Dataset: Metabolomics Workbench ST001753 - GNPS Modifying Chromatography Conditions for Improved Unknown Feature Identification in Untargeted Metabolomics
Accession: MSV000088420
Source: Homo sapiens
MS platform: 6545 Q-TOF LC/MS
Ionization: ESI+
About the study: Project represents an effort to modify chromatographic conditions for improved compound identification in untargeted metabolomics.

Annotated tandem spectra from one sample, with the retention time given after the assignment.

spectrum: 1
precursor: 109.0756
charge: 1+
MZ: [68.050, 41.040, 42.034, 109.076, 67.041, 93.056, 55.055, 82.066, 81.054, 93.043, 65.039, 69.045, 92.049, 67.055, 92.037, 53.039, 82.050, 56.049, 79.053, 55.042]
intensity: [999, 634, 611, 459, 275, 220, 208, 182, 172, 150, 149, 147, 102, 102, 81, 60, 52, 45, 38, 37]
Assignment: Ion formula C6H9N2+; adduct and structure open. (p = 1.00). Elutes at 20.9 min.
Peaks:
- 41.040: C3H5+ (loss of C3H4N2)
- 42.034: C2H4N+ (loss of C4H5N)
- 53.039: C4H5+ (loss of C2H4N2)
- 55.055: C4H7+ (loss of C2H2N2)
- 56.049: C3H6N+ (loss of C3H3N)
- 65.039: C5H5+ (loss of CH4N2)
- 67.055: C5H7+ (loss of CH2N2)
- 68.050: C4H6N+ (loss of C2H3N)
- 69.045: C3H5N2+ (loss of C3H4)
- 82.066: C5H8N+ (loss of HCN)
- 92.049: C6H6N+ (loss of NH3)
- 109.076: precursor

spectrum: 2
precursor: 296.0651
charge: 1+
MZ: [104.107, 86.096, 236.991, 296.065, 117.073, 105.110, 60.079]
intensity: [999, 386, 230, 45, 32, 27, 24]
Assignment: C8H20NO6P, seen as [M+K]+; assigned to Glycero-3-phosphocholine, C[N+](C)(C)CCOP(=O)([O-])OCC(O)CO. Class: Glycerophospholipids. (p = 0.95). Elutes at 22.2 min.
Peaks:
- 86.096: C5H12N+
- 104.107: C5H14NO+ choline
- 236.991: C5H11KO6P+ (*CCOP(=O)([O-])OCC(O)CO)
- 296.065: precursor
Ranked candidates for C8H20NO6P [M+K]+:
- Glycero-3-phosphocholine, C[N+](C)(C)CCOP(=O)([O-])OCC(O)CO, p=95%
- none of these, p=5%

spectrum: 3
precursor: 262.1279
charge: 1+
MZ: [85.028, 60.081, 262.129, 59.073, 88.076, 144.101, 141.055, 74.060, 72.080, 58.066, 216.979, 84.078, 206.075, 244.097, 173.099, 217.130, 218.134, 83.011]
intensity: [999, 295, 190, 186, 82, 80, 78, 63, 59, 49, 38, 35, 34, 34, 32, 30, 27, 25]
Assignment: Fragments are those of a acylcarnitine. Mass fits CAR 4:1;O2, C11H19NO6, as [M+H]+. Elutes at 21.8 min.
Peaks:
- 58.066: C3H8N+
- 60.081: C3H10N+
- 72.080: C4H10N+ (loss of C7H10O6)
- 74.060: C3H8NO+ (loss of C8H12O5)
- 85.028: C4H5O2+ (loss of C7H15NO4)
- 88.076: C4H10NO+ (loss of C7H10O5)
- 141.055: C7H9O3+ (loss of C4H11NO3)
- 144.101: C7H14NO2+ (loss of C4H6O4)
- 262.129: precursor

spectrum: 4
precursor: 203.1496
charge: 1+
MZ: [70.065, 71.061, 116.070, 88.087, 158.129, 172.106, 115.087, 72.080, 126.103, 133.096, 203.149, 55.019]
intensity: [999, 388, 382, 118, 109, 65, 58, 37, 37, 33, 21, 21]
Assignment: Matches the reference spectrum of Symmetric dimethylarginine. Formula C8H18N4O2, ion [M+H]+, structure C(CNC(=NC)NC)CC(N)C(=O)O. Class: Organic acids and derivatives > Carboxylic acids and derivatives. Elutes at 23.8 min.
Peaks:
- 70.065: C4H8N+ (loss of C4H11N3O2)
- 71.061: C3H7N2+ (loss of C5H12N2O2)
- 72.080: C4H10N+ (loss of C4H9N3O2)
- 88.087: C3H10N3+ (loss of C5H9NO2)
- 115.087: C5H11N2O+ (loss of C3H8N2O)
- 116.070: C5H10NO2+ (*CCCC(N)C(=O)O)
- 126.103: C6H12N3+ (loss of C2H7NO2)
- 133.096: C5H13N2O2+ (*NCCCC(N)C(=O)O)
- 158.129: C7H16N3O+ (loss of CH3NO)
- 203.149: precursor

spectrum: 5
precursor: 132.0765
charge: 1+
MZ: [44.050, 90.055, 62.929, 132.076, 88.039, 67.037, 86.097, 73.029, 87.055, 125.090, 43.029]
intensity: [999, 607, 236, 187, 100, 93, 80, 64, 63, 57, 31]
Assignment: Formula C4H9N3O2, ion [M+H]+. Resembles Creatine (CN(CC(=O)O)C(=N)N) but not peak for peak; possibly an isomer. Elutes at 19.5 min.
Peaks:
- 44.050: C2H6N+ (loss of C2H4N2O2)
- 87.055: C3H7N2O+ (loss of CH3NO)
- 90.055: C3H8NO2+ (loss of CH2N2)
- 132.076: precursor

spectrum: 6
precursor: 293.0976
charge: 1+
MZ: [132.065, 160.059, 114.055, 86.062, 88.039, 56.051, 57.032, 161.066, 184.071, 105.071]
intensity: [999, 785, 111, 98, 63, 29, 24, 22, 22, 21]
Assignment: EDTA, C10H16N2O8, [M+H]+, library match (level 2). SMILES O=C(O)CN(CCN(CC(=O)O)CC(=O)O)CC(=O)O. Elutes at 22.8 min.
Peaks:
- 86.062: C4H8NO+
- 88.039: C3H6NO2+
- 114.055: C5H8NO2+ (loss of C5H9NO6)
- 132.065: C5H10NO3+ (loss of C5H7NO5)
- 160.059: C6H10NO4+ (*CCN(CC(=O)O)CC(=O)O)

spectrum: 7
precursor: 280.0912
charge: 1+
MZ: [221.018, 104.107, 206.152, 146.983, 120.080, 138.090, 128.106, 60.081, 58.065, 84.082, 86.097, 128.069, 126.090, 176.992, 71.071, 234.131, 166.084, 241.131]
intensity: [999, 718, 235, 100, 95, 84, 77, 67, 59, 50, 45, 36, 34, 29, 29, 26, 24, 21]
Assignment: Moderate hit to Glycero-3-phosphocholine, O=P([O-])(OCC[N+](C)(C)C)OCC(O)CO; C8H20NO6P as [M+Na]+. The formula is firmer than the structure. Elutes at 22.6 min.
Peaks:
- 58.065: C3H8N+
- 60.081: C3H10N+
- 86.097: C5H12N+ (loss of C3H8NaO6P)
- 104.107: C5H14NO+ (loss of C3H6NaO5P)
- 176.992: C3H7NaO5P+ (loss of C5H13NO)
- 221.018: C5H11NaO6P+ (loss of C3H9N)

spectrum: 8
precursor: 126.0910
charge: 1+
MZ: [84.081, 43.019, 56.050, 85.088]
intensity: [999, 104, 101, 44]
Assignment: Ion formula C7H12NO+; adduct and structure open. (p = 0.98). Elutes at 19.5 min.
Peaks:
- 43.019: C2H3O+ (loss of C5H9N)
- 56.050: C3H6N+ (loss of C4H6O)
- 84.081: C5H10N+ (loss of C2H2O)

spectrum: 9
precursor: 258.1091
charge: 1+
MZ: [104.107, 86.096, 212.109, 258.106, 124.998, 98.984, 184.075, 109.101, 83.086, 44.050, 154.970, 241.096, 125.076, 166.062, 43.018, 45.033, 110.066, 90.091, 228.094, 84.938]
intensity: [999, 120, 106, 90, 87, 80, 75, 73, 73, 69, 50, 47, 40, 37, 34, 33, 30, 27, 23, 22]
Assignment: [M+H]+ of C8H20NO6P. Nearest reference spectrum Glycero-3-phosphocholine, C[N+](C)(C)CCOP(=O)([O-])OCC(O)CO; the fit is partial, so an isomer is as likely. (Lipids and lipid-like molecules > Glycerophospholipids). Elutes at 20.9 min.
Peaks:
- 86.096: C5H12N+ (loss of C3H9O6P)
- 98.984: H4O4P+ (loss of C8H17NO2)
- 104.107: C5H14NO+ (loss of C3H7O5P)
- 166.062: C5H13NO3P+ (loss of C3H8O3)

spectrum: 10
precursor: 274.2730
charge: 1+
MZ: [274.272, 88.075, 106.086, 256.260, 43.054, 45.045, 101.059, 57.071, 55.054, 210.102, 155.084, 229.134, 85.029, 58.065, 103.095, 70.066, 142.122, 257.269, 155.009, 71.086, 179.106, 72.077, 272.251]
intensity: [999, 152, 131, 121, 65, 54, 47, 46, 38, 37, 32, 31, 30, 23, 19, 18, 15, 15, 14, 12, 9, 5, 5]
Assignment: C16H36NO2+; most likely C16H35NO2 as [M+H]+. No structure assigned. (p = 0.93). Elutes at 19.2 min.
Peaks:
- 43.054: C3H7+
- 55.054: C4H7+
- 57.071: C4H9+
- 58.065: C3H8N+
- 70.066: C4H8N+
- 71.086: C5H11+
- 88.075: C4H10NO+ (loss of C12H26O)
- 101.059: C5H9O2+ (loss of C11H27N)
- 106.086: C4H12NO2+ (loss of C12H24)
- 142.122: C8H16NO+ (loss of C8H20O)
- 274.272: precursor
Ranked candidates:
- Lauryldiethanolamine, CCCCCCCCCCCCN(CCO)CCO as [M+H]+, p=33%
- Palmitic acid, CCCCCCCCCCCCCCCC(=O)O as [M+NH4]+, p=8%
- none of these, p=59%

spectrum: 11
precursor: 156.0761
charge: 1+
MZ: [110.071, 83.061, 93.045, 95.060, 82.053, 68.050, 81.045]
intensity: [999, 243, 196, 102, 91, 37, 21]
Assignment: histidine, C6H9N3O2, [M+H]+, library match (level 2). SMILES NC(Cc1c[nH]cn1)C(=O)O. Elutes at 24.6 min.
Peaks:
- 68.050: C4H6N+ (loss of C2H4N2O2)
- 81.045: C4H5N2+ (*Cc1c[nH]cn1)
- 83.061: C4H7N2+ (*Cc1c[nH]cn1)
- 93.045: C5H5N2+ (loss of CH5NO2)
- 95.060: C5H7N2+ (loss of CH3NO2)
- 110.071: C5H8N3+ histidine immonium
